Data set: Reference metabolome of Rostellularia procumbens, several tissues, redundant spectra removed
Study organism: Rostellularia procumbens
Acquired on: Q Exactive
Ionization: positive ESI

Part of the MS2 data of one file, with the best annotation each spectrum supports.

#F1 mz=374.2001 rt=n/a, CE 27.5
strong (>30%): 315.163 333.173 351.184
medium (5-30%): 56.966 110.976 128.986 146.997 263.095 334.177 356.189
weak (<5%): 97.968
No confident match or formula.

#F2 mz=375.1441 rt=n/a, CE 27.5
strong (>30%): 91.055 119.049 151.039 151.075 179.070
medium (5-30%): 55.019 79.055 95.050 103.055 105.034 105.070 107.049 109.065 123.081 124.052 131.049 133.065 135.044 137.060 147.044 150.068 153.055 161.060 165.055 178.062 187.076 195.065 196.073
Likely formula C20H22O7 ([M+H]+, ion C20H23O7+). Estimated probability 0.88.
Peak formulas, by exact mass: 196.073 = C10H12O4+•; 195.065 = C10H11O4+ (loss of C10H12O3); 187.076 = C12H11O2+ (loss of C8H12O5); 179.070 = C10H11O3+ (loss of C10H12O4); 178.062 = C10H10O3+•; 165.055 = C9H9O3+; 161.060 = C10H9O2+; 153.055 = C8H9O3+; 151.075 = C9H11O2+; 151.039 = C8H7O3+; 147.044 = C9H7O2+; 137.060 = C8H9O2+; 135.044 = C8H7O2+; 133.065 = C9H9O+; 131.049 = C9H7O+; 123.081 = C8H11O+; 119.049 = C8H7O+; 109.065 = C7H9O+; 107.049 = C7H7O+; 105.070 = C8H9+; 105.034 = C7H5O+; 103.055 = C8H7+; 95.050 = C6H7O+; 91.055 = C7H7+; 79.055 = C6H7+; 55.019 = C3H3O+

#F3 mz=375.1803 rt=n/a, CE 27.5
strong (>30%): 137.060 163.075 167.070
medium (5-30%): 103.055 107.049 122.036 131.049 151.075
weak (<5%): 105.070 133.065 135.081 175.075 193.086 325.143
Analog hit: Secoisolariciresinol | COc1cc(CC(CO)C(CO)Cc2ccc(O)c(OC)c2)ccc1O | [M+H-H2O]+ | delta +30.0106 | +CH2O. (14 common, 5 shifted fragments) Ion formula C21H27O6+. The formula is firmer than the structure.
Peak formulas, by exact mass: 325.143 = C20H21O4+ (loss of CH6O2); 193.086 = C11H13O3+ (loss of C10H14O3); 175.075 = C11H11O2+; 167.070 = C9H11O3+; 163.075 = C10H11O2+; 151.075 = C9H11O2+; 137.060 = C8H9O2+; 135.081 = C9H11O+; 133.065 = C9H9O+; 131.049 = C9H7O+; 107.049 = C7H7O+; 105.070 = C8H9+; 103.055 = C8H7+

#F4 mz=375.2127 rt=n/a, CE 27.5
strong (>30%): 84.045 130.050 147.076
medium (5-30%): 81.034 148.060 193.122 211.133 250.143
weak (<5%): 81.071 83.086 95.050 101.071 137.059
Likely formula C17H30N2O7 ([M+H]+, ion C17H31N2O7+). Estimated probability 0.92.
Peak formulas, by exact mass: 250.143 = C14H20NO3+ (loss of C3H11NO4); 211.133 = C12H19O3+ (loss of C5H12N2O4); 193.122 = C12H17O2+ (loss of C5H14N2O5); 148.060 = C5H10NO4+; 147.076 = C5H11N2O3+; 137.059 = C8H9O2+; 130.050 = C5H8NO3+; 101.071 = C4H9N2O+; 95.050 = C6H7O+; 84.045 = C4H6NO+; 83.086 = C6H11+; 81.071 = C6H9+; 81.034 = C5H5O+

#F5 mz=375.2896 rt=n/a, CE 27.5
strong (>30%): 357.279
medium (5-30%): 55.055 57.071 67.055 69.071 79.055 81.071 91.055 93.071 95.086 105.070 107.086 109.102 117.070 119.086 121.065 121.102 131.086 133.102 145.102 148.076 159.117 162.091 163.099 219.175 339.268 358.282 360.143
Ion formula C24H39O3+; adduct and structure open. Estimated probability 0.99.
Peak formulas, by exact mass: 357.279 = C24H37O2+ (loss of H2O); 339.268 = C24H35O+ (loss of 2 H2O); 219.175 = C15H23O+ (loss of C9H16O2); 159.117 = C12H15+; 145.102 = C11H13+; 133.102 = C10H13+; 131.086 = C10H11+; 121.102 = C9H13+; 121.065 = C8H9O+; 119.086 = C9H11+; 117.070 = C9H9+; 109.102 = C8H13+; 107.086 = C8H11+; 105.070 = C8H9+; 95.086 = C7H11+; 93.071 = C7H9+; 91.055 = C7H7+; 81.071 = C6H9+; 79.055 = C6H7+; 69.071 = C5H9+; 67.055 = C5H7+; 57.071 = C4H9+; 55.055 = C4H7+

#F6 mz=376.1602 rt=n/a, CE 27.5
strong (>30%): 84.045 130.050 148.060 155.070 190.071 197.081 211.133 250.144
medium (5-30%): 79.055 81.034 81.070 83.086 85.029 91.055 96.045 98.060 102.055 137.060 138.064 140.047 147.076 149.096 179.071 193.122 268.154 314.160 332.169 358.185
Ion formula C16H26NO9+; adduct and structure open. Estimated probability 0.98.
Peak formulas, by exact mass: 314.160 = C15H24NO6+ (loss of CH2O3); 268.154 = C14H22NO4+ (loss of C2H4O5); 250.144 = C14H20NO3+ (loss of C2H6O6); 211.133 = C12H19O3+ (loss of C4H7NO6); 197.081 = C10H13O4+ (loss of C6H13NO5); 193.122 = C12H17O2+ (loss of C4H9NO7); 190.071 = C7H12NO5+ (loss of C9H14O4); 179.071 = C10H11O3+ (loss of C6H15NO6); 155.070 = C8H11O3+; 149.096 = C10H13O+; 140.047 = C7H8O3+•; 137.060 = C8H9O2+; 91.055 = C7H7+; 85.029 = C4H5O2+; 83.086 = C6H11+; 81.070 = C6H9+; 81.034 = C5H5O+; 79.055 = C6H7+

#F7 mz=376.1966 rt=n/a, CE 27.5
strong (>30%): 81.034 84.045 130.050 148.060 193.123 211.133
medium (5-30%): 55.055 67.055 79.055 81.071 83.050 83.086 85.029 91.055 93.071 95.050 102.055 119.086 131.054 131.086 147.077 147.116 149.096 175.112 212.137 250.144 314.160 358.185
Likely formula C17H29NO8 ([M+H]+, ion C17H30NO8+). Estimated probability 0.95.
Peak formulas, by exact mass: 314.160 = C15H24NO6+ (loss of C2H6O2); 250.144 = C14H20NO3+ (loss of C3H10O5); 211.133 = C12H19O3+ (loss of C5H11NO5); 193.123 = C12H17O2+ (loss of C5H13NO6); 175.112 = C12H15O+; 149.096 = C10H13O+; 148.060 = C5H10NO4+; 147.116 = C11H15+; 131.086 = C10H11+; 130.050 = C5H8NO3+; 119.086 = C9H11+; 102.055 = C4H8NO2+; 95.050 = C6H7O+; 93.071 = C7H9+; 91.055 = C7H7+; 85.029 = C4H5O2+; 84.045 = C4H6NO+; 83.086 = C6H11+; 83.050 = C5H7O+; 81.071 = C6H9+; 81.034 = C5H5O+; 79.055 = C6H7+; 67.055 = C5H7+; 55.055 = C4H7+

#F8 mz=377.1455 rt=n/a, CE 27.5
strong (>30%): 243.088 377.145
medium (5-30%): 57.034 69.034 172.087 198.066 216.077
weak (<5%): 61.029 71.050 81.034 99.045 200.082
Putatively Riboflavin (C17H20N4O6, [M+H]+): Cc1cc2nc3c(=O)[nH]c(=O)nc-3n(CC(O)C(O)C(O)CO)c2cc1C Stereochemistry is not determined. (Pteridines and derivatives).
Peak formulas, by exact mass: 377.145 = C17H21N4O6+ (precursor); 243.088 = C12H11N4O2+ (piece *n1c2nc(=O)[nH]c(=O)c-2nc2cc(C)c(C)cc21); 216.077 = C11H10N3O2+ (loss of C6H11NO4); 200.082 = C11H10N3O+ (loss of C6H11NO5); 198.066 = C11H8N3O+ (loss of C6H13NO5); 172.087 = C10H10N3+; 99.045 = C5H7O2+; 81.034 = C5H5O+; 71.050 = C4H7O+; 69.034 = C4H5O+; 61.029 = C2H5O2+; 57.034 = C3H5O+
